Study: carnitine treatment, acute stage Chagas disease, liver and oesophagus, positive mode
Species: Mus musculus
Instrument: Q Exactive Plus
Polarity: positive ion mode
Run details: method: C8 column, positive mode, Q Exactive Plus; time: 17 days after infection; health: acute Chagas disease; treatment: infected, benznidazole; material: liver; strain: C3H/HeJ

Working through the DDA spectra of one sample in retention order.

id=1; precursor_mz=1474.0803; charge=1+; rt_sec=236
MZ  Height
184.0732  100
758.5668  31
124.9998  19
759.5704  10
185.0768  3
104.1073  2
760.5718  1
Not annotated.

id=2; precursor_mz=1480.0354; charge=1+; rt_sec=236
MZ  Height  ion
184.0732  100  C5H15NO4P+
599.5027  22
124.9999  20  C2H6O4P+
623.5015  14
575.5025  12
758.5668  9
720.5677  8
185.0768  7
600.5066  7
759.5684  6
624.5028  5
1478.1240  4
721.5757  4
625.5162  4
[2M+H]+ of PE 36:4, C41H74NO8P. Another ion of the same compound would help confirm this.

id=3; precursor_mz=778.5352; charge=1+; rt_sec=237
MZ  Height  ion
184.0732  100
86.0968  34  C5H12N+
124.9998  20
637.5174  11  C40H70NaO4+
67.0548  7  C5H7+
91.0546  6  C7H7+
95.0858  6  C7H11+
146.9815  6  C2H5NaO4P+
60.0814  6  C3H10N+
81.0703  6  C6H9+
638.5204  5
57.0706  5  C4H9+
79.0547  4  C6H7+
71.0735  4
Ion formula C42H78NNaO8P+; adduct and structure open. Another ion of the same compound would help confirm this.

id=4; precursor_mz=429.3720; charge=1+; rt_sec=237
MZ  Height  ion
165.0912  100  C10H13O2+
429.3708  79  C29H49O2+ (precursor)
163.1114  36  C11H15O+
57.0706  26  C4H9+
149.0958  17  C10H13O+
137.0960  11  C9H13O+
81.0705  10  C6H9+
109.1011  10  C8H13+
166.0943  9
177.0907  8  C11H13O2+
71.0863  7  C5H11+
184.0734  6
107.0855  6  C8H11+
201.1252  6
Ion formula C29H49O2+; adduct and structure open.

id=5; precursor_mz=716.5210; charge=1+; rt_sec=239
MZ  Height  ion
575.5020  100  C37H67O4+
576.5056  41
81.0703  40  C6H9+
67.0548  39  C5H7+
95.0858  32  C7H11+
57.0705  23  C4H9+
71.0860  16  C5H11+
109.1013  12  C8H13+
69.0704  11  C5H9+
55.0550  10  C4H7+
79.0547  9  C6H7+
85.1016  9  C6H13+
93.0702  9  C7H9+
83.0860  9  C6H11+
Level 3: PE 34:2 | C39H74NO8P | [M+H]+.

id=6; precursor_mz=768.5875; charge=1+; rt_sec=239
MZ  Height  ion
184.0731  100  C5H15NO4P+
86.0968  28  C5H12N+
627.5305  28
626.5200  27
91.0546  20  C7H7+
67.0548  20  C5H7+
124.9998  19  C2H6O4P+
81.0703  19  C6H9+
95.0858  18  C7H11+
79.0547  14  C6H7+
93.0702  12  C7H9+
69.0704  12  C5H9+
105.0701  11  C8H9+
57.0706  11  C4H9+
Level 3: PC O-36:4 | C44H82NO7P | [M+H]+.

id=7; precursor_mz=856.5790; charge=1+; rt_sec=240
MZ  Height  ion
184.0732  100
86.0968  59  C5H12N+
124.9998  23
146.9816  22  C2H5NaO4P+
673.5126  14
797.5081  10  C45H75NaO8P+ (C3H9N lost)
71.0735  9
674.5172  7
91.0546  6  C7H7+
60.0814  5  C3H10N+
67.0548  5  C5H7+
856.5780  5  C48H84NNaO8P+ (precursor)
798.5023  4  C44H74NNaO8P+ (C4H10 lost)
79.0549  4  C6H7+
Ion formula C48H84NNaO8P+; adduct and structure open.

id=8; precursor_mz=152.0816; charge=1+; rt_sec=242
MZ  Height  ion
110.0351  100  C4H4N3O+ (C3H6 lost)
110.0714  73  C5H8N3+ (C2H2O lost)
83.0496  65  C5H7O+ (C2H3N3 lost)
56.0502  58  C3H6N+ (C4H4N2O lost)
152.0817  56  C7H10N3O+ (precursor)
122.0714  44  C6H8N3+ (CH2O lost)
150.1272  43
113.0346  43
111.0796  35
67.0548  30  C5H7+ (C2H3N3O lost)
79.0547  29  C6H7+ (CH3N3O lost)
104.0532  28
95.0608  27  C5H7N2+ (C2H3NO lost)
112.0872  26
Ion formula C7H10N3O+; adduct and structure open.

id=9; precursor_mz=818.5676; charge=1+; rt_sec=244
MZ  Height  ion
184.0732  100
86.0968  30  C5H12N+
124.9998  23
677.5484  11  C43H74NaO4+
185.0768  8
91.0546  6  C7H7+
60.0815  6  C3H10N+
67.0548  5  C5H7+
678.5525  5
79.0547  4  C6H7+
81.0703  4
93.0702  4
98.9844  3
71.0734  3
Ion formula C45H82NNaO8P+; adduct and structure open. Another ion of the same compound would help confirm this.

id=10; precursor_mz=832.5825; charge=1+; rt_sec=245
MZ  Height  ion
184.0732  100  C5H15NO4P+
86.0968  31  C5H12N+
124.9999  21  C2H6O4P+
60.0814  5  C3H10N+
98.9845  3
71.0735  3
185.0766  2
104.1073  2
[M+H]+ of PC 40:7, C48H82NO8P (rule-based lipid annotation).

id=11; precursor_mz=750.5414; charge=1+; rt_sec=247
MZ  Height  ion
184.0732  100  C5H15NO4P+
91.0546  69  C7H7+
361.2729  65  C23H37O3+
67.0548  61  C5H7+
387.2882  57  C25H39O3+
81.0704  50  C6H9+
79.0547  48  C6H7+
93.0702  45  C7H9+
95.0858  38  C7H11+
105.0701  34  C8H9+
86.0968  29  C5H12N+
386.2770  26
69.0704  25  C5H9+
390.2764  25  C20H41NO4P+
Ion formula C43H77NO7P+; adduct and structure open.

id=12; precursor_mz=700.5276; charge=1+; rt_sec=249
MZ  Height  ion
337.2734  100  C21H37O3+
184.0734  47  C5H15NO4P+
81.0705  35  C6H9+
364.2605  29  C18H39NO4P+
67.0550  24  C5H7+
95.0859  23  C7H11+
69.0706  20  C5H9+
55.0549  19  C4H7+
338.2768  11
339.2873  11
79.0548  10  C6H7+
83.0861  9  C6H11+
93.0700  9  C7H9+
57.0707  9  C4H9+
Ion formula C39H75NO7P+; adduct and structure open. Class: Glycerophospholipids.
